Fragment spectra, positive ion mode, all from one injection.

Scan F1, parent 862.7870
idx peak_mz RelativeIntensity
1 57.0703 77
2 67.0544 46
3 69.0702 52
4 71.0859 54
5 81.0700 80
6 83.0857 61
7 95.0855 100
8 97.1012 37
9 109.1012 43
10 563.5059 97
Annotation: Lipid: TG 51:2 (C54H100O6, [M+NH4]+). Elutes at 604 s.
Assigned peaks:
  109.1012: C8H13+
  97.1012: C7H13+
  95.0855: C7H11+
  83.0857: C6H11+
  81.0700: C6H9+
  71.0859: C5H11+
  69.0702: C5H9+
  67.0544: C5H7+
  57.0703: C4H9+

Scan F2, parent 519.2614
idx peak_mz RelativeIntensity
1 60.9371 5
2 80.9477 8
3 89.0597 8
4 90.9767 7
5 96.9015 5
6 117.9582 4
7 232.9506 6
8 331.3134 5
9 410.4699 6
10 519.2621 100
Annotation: Unassigned. Elutes at 523 s.

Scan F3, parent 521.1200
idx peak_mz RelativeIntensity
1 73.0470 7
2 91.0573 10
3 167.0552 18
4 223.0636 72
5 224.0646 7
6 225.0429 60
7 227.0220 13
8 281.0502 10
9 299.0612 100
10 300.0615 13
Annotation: Not annotated. Elutes at 566 s.

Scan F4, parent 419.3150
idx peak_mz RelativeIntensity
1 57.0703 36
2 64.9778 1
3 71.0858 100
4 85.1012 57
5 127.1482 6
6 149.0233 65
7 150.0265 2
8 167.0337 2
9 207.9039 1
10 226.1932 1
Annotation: Formula only (level 4): C26H42O4, [M+H]+. Elutes at 572 s.
Assigned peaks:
  149.0233: C8H5O3+
  127.1482: C9H19+
  85.1012: C6H13+
  71.0858: C5H11+
  57.0703: C4H9+

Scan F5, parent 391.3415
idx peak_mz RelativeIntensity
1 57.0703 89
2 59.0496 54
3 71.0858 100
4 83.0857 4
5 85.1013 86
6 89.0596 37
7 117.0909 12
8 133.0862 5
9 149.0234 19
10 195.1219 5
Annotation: Ion C22H47O5+, likely [M+H]+ of C22H46O5; structure open. (p = 0.92). Elutes at 509 s.
Possible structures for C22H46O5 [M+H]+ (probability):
  2-[2-[2-(2-tetradecoxyethoxy)ethoxy]ethoxy]ethanol, CCCCCCCCCCCCCCOCCOCCOCCOCCO, p=0.15
  CCCCCCCCCCCCCOCC(C)OCCOCCOCCO (in silico), p=0.03
  not listed, p=0.82
Assigned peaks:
  195.1219: C8H19O5+ loss of C14H28
  117.0909: C6H13O2+
  85.1013: C6H13+
  83.0857: C6H11+
  71.0858: C5H11+
  59.0496: C3H7O+
  57.0703: C4H9+

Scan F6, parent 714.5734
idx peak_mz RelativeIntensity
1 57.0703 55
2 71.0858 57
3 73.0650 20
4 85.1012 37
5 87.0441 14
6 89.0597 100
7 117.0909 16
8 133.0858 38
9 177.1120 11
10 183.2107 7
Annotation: Ion C37H80NO11+, likely [M+NH4]+ of C37H76O11; structure open. (p = 0.93). Elutes at 539 s.
Assigned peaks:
  183.2107: C13H27+
  117.0909: C6H13O2+
  87.0441: C4H7O2+
  85.1012: C6H13+
  73.0650: C4H9O+
  71.0858: C5H11+
  57.0703: C4H9+

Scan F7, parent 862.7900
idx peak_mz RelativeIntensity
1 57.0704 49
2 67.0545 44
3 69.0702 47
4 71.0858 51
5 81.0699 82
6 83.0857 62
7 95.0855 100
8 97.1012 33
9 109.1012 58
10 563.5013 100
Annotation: [M+NH4]+ of TG 51:2, C54H100O6 (rule-based lipid annotation). Only the total of carbons and double bonds is known. Elutes at 573 s.
Assigned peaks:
  563.5013: C36H67O4+
  109.1012: C8H13+
  97.1012: C7H13+
  95.0855: C7H11+
  83.0857: C6H11+
  81.0699: C6H9+
  71.0858: C5H11+
  69.0702: C5H9+
  67.0545: C5H7+
  57.0704: C4H9+

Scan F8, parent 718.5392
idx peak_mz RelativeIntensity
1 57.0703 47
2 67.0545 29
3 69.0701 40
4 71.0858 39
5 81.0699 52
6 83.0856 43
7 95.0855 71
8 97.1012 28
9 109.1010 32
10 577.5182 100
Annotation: Ion formula C39H77NO8P+; adduct and structure open. (p = 1.00). Elutes at 540 s.
Assigned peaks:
  577.5182: C37H69O4+ loss of C2H8NO4P
  109.1010: C8H13+
  97.1012: C7H13+
  95.0855: C7H11+
  83.0856: C6H11+
  81.0699: C6H9+
  71.0858: C5H11+
  69.0701: C5H9+
  67.0545: C5H7+
  57.0703: C4H9+

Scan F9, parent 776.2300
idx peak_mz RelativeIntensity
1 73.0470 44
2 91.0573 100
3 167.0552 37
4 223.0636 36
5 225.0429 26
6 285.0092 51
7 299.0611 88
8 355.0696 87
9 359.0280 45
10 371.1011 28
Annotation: Unknown. Elutes at 591 s.

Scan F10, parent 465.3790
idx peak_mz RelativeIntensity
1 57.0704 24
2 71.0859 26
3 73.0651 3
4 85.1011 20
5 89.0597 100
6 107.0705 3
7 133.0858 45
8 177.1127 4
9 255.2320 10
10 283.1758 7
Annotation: Ion C25H53O7+, likely [M+H]+ of C25H52O7; structure open. Likely class: Organooxygen compounds. (p = 0.97). Elutes at 492 s.
Possible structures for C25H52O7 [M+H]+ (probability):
  CCCCCCCCCCCCCOCCOCCOCCOCCOCCOCCO, p=0.30
  CC(C)CCCCCCCCCCOCCOCCOCCOCCOCCOCCO, p=0.12
  not listed, p=0.58
Assigned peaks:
  283.1758: C12H27O7+ loss of C13H26
  255.2320: C16H31O2+
  85.1011: C6H13+
  71.0859: C5H11+
  57.0704: C4H9+

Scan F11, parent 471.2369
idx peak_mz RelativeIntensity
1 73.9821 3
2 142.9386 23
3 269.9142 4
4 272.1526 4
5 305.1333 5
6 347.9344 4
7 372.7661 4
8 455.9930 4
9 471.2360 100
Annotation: Not annotated. Elutes at 518 s.

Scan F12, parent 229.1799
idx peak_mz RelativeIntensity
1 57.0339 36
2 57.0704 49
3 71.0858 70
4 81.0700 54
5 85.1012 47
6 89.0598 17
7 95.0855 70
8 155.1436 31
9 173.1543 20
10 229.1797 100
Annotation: [M+H-H2O]+ of MG 10:0, C13H26O4. (p = 0.97). Elutes at 519 s.
Assigned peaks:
  229.1797: C13H25O3+ precursor
  173.1543: C10H21O2+ loss of C3H4O
  155.1436: C10H19O+ loss of C3H6O2
  95.0855: C7H11+ loss of C6H14O3
  85.1012: C6H13+ loss of C7H12O3
  81.0700: C6H9+ loss of C7H16O3
  71.0858: C5H11+ loss of C8H14O3
  57.0704: C4H9+ loss of C9H16O3
  57.0339: C3H5O+ loss of C10H20O2

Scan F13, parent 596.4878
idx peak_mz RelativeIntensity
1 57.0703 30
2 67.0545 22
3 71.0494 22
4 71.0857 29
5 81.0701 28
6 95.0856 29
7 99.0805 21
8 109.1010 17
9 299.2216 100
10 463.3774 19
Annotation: Lipid: TG 32:2 (C35H62O6, [M+NH4]+). Elutes at 615 s.
Assigned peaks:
  463.3774: C29H51O4+ loss of C6H15NO2
  299.2216: C17H31O4+
  109.1010: C8H13+
  99.0805: C6H11O+
  95.0856: C7H11+
  81.0701: C6H9+
  71.0857: C5H11+
  71.0494: C4H7O+
  67.0545: C5H7+
  57.0703: C4H9+

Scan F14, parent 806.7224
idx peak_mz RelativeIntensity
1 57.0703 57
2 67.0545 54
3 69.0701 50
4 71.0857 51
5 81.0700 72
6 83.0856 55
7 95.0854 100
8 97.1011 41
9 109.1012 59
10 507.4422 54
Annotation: [M+NH4]+ of TG 47:2, C50H92O6 (rule-based lipid annotation). Elutes at 610 s.
Assigned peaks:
  507.4422: C32H59O4+
  109.1012: C8H13+
  97.1011: C7H13+
  95.0854: C7H11+
  83.0856: C6H11+
  81.0700: C6H9+
  71.0857: C5H11+
  69.0701: C5H9+
  67.0545: C5H7+
  57.0703: C4H9+

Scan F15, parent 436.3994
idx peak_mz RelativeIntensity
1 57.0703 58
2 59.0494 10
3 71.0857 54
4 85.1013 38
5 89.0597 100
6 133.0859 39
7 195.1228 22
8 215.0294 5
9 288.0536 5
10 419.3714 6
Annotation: Ion C24H54NO5+, likely [M+NH4]+ of C24H50O5; structure open. Likely class: Organooxygen compounds. (p = 0.98). Elutes at 546 s.
Possible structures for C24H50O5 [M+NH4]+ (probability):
  2-[2-[2-(2-hexadecoxyethoxy)ethoxy]ethoxy]ethanol, CCCCCCCCCCCCCCCCOCCOCCOCCOCCO, p=0.43
  not listed, p=0.57
Assigned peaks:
  195.1228: C8H19O5+
  85.1013: C6H13+
  71.0857: C5H11+
  59.0494: C3H7O+
  57.0703: C4H9+

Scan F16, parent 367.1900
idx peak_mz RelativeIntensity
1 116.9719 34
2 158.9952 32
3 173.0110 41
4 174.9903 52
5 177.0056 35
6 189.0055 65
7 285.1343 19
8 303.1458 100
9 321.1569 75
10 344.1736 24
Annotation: No confident match or formula. Elutes at 489 s.

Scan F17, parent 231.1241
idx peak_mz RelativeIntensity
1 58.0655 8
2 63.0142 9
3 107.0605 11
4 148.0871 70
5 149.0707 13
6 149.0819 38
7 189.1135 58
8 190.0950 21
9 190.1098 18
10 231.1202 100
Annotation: Unassigned. Elutes at 517 s.

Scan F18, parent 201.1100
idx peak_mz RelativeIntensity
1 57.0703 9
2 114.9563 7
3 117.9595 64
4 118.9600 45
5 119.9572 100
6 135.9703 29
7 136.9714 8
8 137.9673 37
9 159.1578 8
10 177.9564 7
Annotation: Not annotated. Elutes at 500 s.

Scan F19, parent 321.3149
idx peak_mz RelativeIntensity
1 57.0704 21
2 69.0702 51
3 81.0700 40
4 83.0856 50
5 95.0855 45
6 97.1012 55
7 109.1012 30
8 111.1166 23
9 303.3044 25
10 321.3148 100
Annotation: Ion formula C22H41O+; adduct and structure open. (p = 1.00). Elutes at 572 s.
Assigned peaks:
  321.3148: C22H41O+ precursor
  303.3044: C22H39+ loss of H2O
  111.1166: C8H15+
  109.1012: C8H13+
  97.1012: C7H13+
  95.0855: C7H11+
  83.0856: C6H11+
  81.0700: C6H9+
  69.0702: C5H9+
  57.0704: C4H9+

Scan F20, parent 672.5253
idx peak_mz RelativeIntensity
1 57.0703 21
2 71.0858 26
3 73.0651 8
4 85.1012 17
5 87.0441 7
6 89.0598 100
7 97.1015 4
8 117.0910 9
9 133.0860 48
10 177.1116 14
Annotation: Ion C34H74NO11+, likely [M+NH4]+ of C34H70O11; structure open. Likely class: Organooxygen compounds. (p = 0.99). Elutes at 506 s.
Possible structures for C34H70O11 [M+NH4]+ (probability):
  CCCCCCCCCCCCCCOCCOCCOCCOCCOCCOCCOCCOCCOCCOCCO, p=0.54
  not listed, p=0.46
Assigned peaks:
  177.1116: C8H17O4+
  133.0860: C6H13O3+
  117.0910: C6H13O2+
  89.0598: C4H9O2+
  87.0441: C4H7O2+
  85.1012: C6H13+
  73.0651: C4H9O+
  71.0858: C5H11+
  57.0703: C4H9+

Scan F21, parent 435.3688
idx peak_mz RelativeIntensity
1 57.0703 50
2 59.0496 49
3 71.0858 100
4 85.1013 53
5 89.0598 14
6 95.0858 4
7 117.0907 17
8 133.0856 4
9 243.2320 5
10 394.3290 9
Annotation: Ion C24H51O6+, likely [M+H]+ of C24H50O6; structure open. Likely class: Organooxygen compounds. (p = 0.94). Elutes at 508 s.
Assigned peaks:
  243.2320: C15H31O2+ loss of C9H20O4
  117.0907: C6H13O2+
  85.1013: C6H13+
  71.0858: C5H11+
  59.0496: C3H7O+
  57.0703: C4H9+

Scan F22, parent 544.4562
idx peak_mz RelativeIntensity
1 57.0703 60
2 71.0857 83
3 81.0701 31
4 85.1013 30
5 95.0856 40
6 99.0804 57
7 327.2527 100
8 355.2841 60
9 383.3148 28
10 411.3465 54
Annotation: Ion C31H62NO6+, likely [M+NH4]+ of C31H58O6; structure open. Likely class: Glycerolipids. (p = 0.95). Elutes at 608 s.
Assigned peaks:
  411.3465: C25H47O4+ loss of C6H15NO2
  383.3148: C23H43O4+ loss of C8H19NO2
  355.2841: C21H39O4+ loss of C10H23NO2
  327.2527: C19H35O4+
  99.0804: C6H11O+
  95.0856: C7H11+
  85.1013: C6H13+
  81.0701: C6H9+
  71.0857: C5H11+
  57.0703: C4H9+

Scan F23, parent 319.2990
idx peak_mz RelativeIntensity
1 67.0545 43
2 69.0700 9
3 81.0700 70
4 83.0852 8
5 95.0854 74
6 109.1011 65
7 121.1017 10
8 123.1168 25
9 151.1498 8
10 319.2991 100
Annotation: Ion formula C22H39O+; adduct and structure open. (p = 1.00). Elutes at 550 s.
Assigned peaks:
  319.2991: C22H39O+ precursor
  123.1168: C9H15+ loss of C13H24O
  121.1017: C9H13+ loss of C13H26O
  109.1011: C8H13+
  95.0854: C7H11+
  83.0852: C6H11+
  81.0700: C6H9+
  69.0700: C5H9+
  67.0545: C5H7+

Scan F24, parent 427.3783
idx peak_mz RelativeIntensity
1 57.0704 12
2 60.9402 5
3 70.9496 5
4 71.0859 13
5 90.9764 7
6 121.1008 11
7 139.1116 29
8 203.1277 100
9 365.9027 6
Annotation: Ion C26H51O4+, likely [M+H]+ of C26H50O4; structure open. Likely class: Fatty Acyls. (p = 0.98). Elutes at 591 s.
Possible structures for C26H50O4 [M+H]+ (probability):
  bis (2ethylhexyl) sebacate, CCCCC(CC)COC(=O)CCCCCCCCC(=O)OCC(CC)CCCC, p=0.30
  Dioctyl sebacate, CCCCCCCCOC(=O)CCCCCCCCC(=O)OCCCCCCCC, p=0.15
  bis(6-methylheptyl) decanedioate, CC(C)CCCCCOC(=O)CCCCCCCCC(=O)OCCCCCC(C)C, p=0.05
  bis(2,2,4-trimethylpentyl) decanedioate, CC(C)CC(C)(C)COC(=O)CCCCCCCCC(=O)OCC(C)(C)CC(C)C, p=0.03
  not listed, p=0.47
Assigned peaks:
  203.1277: C10H19O4+
  139.1116: C9H15O+
  121.1008: C9H13+
  71.0859: C5H11+
  57.0704: C4H9+

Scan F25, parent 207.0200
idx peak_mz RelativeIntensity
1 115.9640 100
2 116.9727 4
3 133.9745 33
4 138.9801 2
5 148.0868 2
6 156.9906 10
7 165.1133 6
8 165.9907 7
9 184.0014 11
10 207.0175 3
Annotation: Unassigned. Elutes at 609 s.

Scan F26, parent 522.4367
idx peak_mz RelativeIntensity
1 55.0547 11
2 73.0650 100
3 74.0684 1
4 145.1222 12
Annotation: Ion formula C28H60NO7+; adduct and structure open. This ion alone may not settle the call. (p = 0.93). Elutes at 500 s.
Assigned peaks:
  145.1222: C8H17O2+
  73.0650: C4H9O+
  55.0547: C4H7+

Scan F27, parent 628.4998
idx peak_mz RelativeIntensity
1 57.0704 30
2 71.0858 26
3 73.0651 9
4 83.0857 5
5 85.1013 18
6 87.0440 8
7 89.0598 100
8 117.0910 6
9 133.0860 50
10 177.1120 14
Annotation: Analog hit: Polidocanol | CCCCCCCCCCCCOCCOCCOCCOCCOCCOCCOCCOCCOCCO | [M+NH4]+ | delta +28.0313 | +C2H4. (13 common, 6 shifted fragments) Likely C32H66O10, observed as [M+NH4]+. Reads as C2H4 more (chain two carbons longer, or two methyls). Elutes at 507 s.
Assigned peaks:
  177.1120: C8H17O4+
  133.0860: C6H13O3+
  117.0910: C6H13O2+
  89.0598: C4H9O2+
  87.0440: C4H7O2+
  85.1013: C6H13+
  83.0857: C6H11+
  73.0651: C4H9O+
  71.0858: C5H11+
  57.0704: C4H9+

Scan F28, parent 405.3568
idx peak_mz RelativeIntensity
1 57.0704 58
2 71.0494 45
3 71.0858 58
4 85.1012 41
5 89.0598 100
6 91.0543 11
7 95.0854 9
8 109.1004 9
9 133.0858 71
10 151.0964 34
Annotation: Ion C23H49O5+, likely [M+H]+ of C23H48O5; structure open. (p = 0.92). Elutes at 521 s.
Possible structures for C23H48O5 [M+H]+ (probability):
  2-[2-[2-(2-pentadecoxyethoxy)ethoxy]ethoxy]ethanol, CCCCCCCCCCCCCCCOCCOCCOCCOCCO, p=0.30
  CC(C)CCCC(C)CCCC(C)CCOCCOCCOCCOCCO, p=0.04
  not listed, p=0.66
Assigned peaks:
  151.0964: C6H15O4+
  109.1004: C8H13+
  95.0854: C7H11+
  91.0543: C7H7+
  85.1012: C6H13+
  71.0858: C5H11+
  71.0494: C4H7O+
  57.0704: C4H9+

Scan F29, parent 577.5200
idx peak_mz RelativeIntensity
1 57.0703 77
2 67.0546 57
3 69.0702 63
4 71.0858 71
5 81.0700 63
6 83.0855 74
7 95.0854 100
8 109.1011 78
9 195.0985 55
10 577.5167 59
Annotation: Ion formula C37H69O4+; adduct and structure open. (p = 1.00). Elutes at 584 s.
Assigned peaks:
  577.5167: C37H69O4+ precursor
  109.1011: C8H13+
  95.0854: C7H11+
  83.0855: C6H11+
  81.0700: C6H9+
  71.0858: C5H11+
  69.0702: C5H9+
  67.0546: C5H7+
  57.0703: C4H9+

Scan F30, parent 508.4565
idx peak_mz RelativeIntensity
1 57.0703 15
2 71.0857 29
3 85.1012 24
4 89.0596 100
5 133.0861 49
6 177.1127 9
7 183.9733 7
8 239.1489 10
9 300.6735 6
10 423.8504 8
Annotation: Ion C28H62NO6+, likely [M+NH4]+ of C28H58O6; structure open. Likely class: Organooxygen compounds. (p = 0.91). Elutes at 575 s.
Possible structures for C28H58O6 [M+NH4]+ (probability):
  2-[2-[2-[2-(2-octadecoxyethoxy)ethoxy]ethoxy]ethoxy]ethanol, CCCCCCCCCCCCCCCCCCOCCOCCOCCOCCOCCO, p=0.49
  not listed, p=0.51
Assigned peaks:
  239.1489: C10H23O6+
  85.1012: C6H13+
  71.0857: C5H11+
  57.0703: C4H9+

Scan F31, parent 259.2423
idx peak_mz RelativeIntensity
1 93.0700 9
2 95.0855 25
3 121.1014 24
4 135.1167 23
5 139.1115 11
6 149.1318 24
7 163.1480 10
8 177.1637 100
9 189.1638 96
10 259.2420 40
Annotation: Ion formula C19H31+; adduct and structure open. (p = 1.00). Elutes at 512 s.
Assigned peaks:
  259.2420: C19H31+ precursor
  189.1638: C14H21+ loss of C5H10
  177.1637: C13H21+ loss of C6H10
  163.1480: C12H19+ loss of C7H12
  149.1318: C11H17+ loss of C8H14
  135.1167: C10H15+ loss of C9H16
  121.1014: C9H13+ loss of C10H18
  95.0855: C7H11+ loss of C12H20
  93.0700: C7H9+ loss of C12H22

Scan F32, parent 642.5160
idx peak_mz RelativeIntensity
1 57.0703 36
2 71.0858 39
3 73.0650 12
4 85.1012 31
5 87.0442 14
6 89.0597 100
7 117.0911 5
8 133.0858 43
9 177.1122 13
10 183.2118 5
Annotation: Ion C33H72NO10+, likely [M+NH4]+ of C33H68O10; structure open. (p = 0.96). Elutes at 511 s.
Possible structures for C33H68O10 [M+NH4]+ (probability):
  CCCCCCCCCCCCCCCOCCOCCOCCOCCOCCOCCOCCOCCOCCO, p=0.30
  not listed, p=0.70
Assigned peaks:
  177.1122: C8H17O4+
  133.0858: C6H13O3+
  117.0911: C6H13O2+
  89.0597: C4H9O2+
  87.0442: C4H7O2+
  85.1012: C6H13+
  73.0650: C4H9O+
  71.0858: C5H11+
  57.0703: C4H9+

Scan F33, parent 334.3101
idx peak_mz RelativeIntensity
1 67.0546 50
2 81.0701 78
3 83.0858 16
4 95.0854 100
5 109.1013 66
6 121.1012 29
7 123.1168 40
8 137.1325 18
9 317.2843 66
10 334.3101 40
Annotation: Ion formula C22H40NO+; adduct and structure open. (p = 1.00). Elutes at 531 s.
Assigned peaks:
  334.3101: C22H40NO+ precursor
  317.2843: C22H37O+ loss of NH3
  137.1325: C10H17+ loss of C12H23NO
  123.1168: C9H15+
  121.1012: C9H13+
  109.1013: C8H13+
  95.0854: C7H11+
  83.0858: C6H11+
  81.0701: C6H9+
  67.0546: C5H7+

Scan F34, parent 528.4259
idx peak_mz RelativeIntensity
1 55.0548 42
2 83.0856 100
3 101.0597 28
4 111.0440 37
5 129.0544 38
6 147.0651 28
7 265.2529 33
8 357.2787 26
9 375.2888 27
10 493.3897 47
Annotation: Ion C30H58NO6+, likely [M+NH4]+ of C30H54O6; structure open. (p = 0.97). Elutes at 568 s.
Assigned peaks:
  493.3897: C30H53O5+ loss of H2O + NH3
  265.2529: C18H33O+
  147.0651: C6H11O4+
  129.0544: C6H9O3+
  111.0440: C6H7O2+
  101.0597: C5H9O2+
  83.0856: C6H11+
  55.0548: C4H7+

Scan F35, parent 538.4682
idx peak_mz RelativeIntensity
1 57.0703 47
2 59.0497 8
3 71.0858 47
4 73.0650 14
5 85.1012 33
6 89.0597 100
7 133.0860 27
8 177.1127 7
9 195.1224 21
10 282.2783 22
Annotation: Ion formula C29H64NO7+; adduct and structure open. Likely class: Organooxygen compounds. (p = 0.93). Elutes at 547 s.
Assigned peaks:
  282.2783: C18H36NO+
  195.1224: C8H19O5+
  85.1012: C6H13+
  73.0650: C4H9O+
  71.0858: C5H11+
  59.0497: C3H7O+
  57.0703: C4H9+

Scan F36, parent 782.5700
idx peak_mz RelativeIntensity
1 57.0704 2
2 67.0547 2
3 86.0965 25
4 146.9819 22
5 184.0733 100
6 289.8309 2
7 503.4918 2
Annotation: Ion formula C42H82NNaO8P+; adduct and structure open. (p = 0.95). Elutes at 524 s.
Assigned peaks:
  146.9819: C2H5NaO4P+
  86.0965: C5H12N+

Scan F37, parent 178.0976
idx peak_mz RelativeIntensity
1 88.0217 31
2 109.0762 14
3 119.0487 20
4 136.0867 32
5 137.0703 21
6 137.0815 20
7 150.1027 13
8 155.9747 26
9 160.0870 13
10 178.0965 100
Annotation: Ion formula C9H12N3O+; adduct and structure open. (p = 0.93). Elutes at 552 s.
Assigned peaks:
  178.0965: C9H12N3O+ precursor
  160.0870: C9H10N3+ loss of H2O
  150.1027: C8H12N3+ loss of CO
  137.0703: C7H9N2O+ loss of C2H3N
  136.0867: C7H10N3+ loss of C2H2O
  119.0487: C8H7O+ loss of CH5N3
  109.0762: C6H9N2+ loss of C3H3NO

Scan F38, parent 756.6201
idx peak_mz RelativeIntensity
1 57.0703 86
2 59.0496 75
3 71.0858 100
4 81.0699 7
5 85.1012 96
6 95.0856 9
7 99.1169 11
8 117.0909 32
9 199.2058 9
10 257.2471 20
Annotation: Ion C40H86NO11+, likely [M+NH4]+ of C40H82O11; structure open. (p = 0.95). Elutes at 578 s.
Possible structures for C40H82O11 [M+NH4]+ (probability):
  CCCCCCCCCCOCC(C)OCC(C)OCC(C)OCC(C)OCC(C)OCC(C)OCC(C)OCC(C)OCC(C)OCC(C)O (in silico), p=0.15
  CCCCCCCCCCOC(C)COC(C)COC(C)COC(C)COC(C)COC(C)COC(C)COC(C)COC(C)COC(C)CO, p=0.11
  CCCCCCCCCCCCCCOCC(C)OCC(C)OCC(C)OCC(C)OCC(C)OCC(C)OCCOCCOCCOCCO, p=0.04
  not listed, p=0.70
Assigned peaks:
  257.2471: C16H33O2+
  199.2058: C13H27O+
  117.0909: C6H13O2+
  99.1169: C7H15+
  95.0856: C7H11+
  85.1012: C6H13+
  81.0699: C6H9+
  71.0858: C5H11+
  59.0496: C3H7O+
  57.0703: C4H9+

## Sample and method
Source given for the study: food fermentation metagenome
MS platform: Q Exactive
Preparation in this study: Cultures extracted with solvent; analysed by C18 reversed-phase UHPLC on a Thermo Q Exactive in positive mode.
This injection: method: C18 RP-UHPLC positive, Q Exactive
Title: cheese cultures - Jan 2018
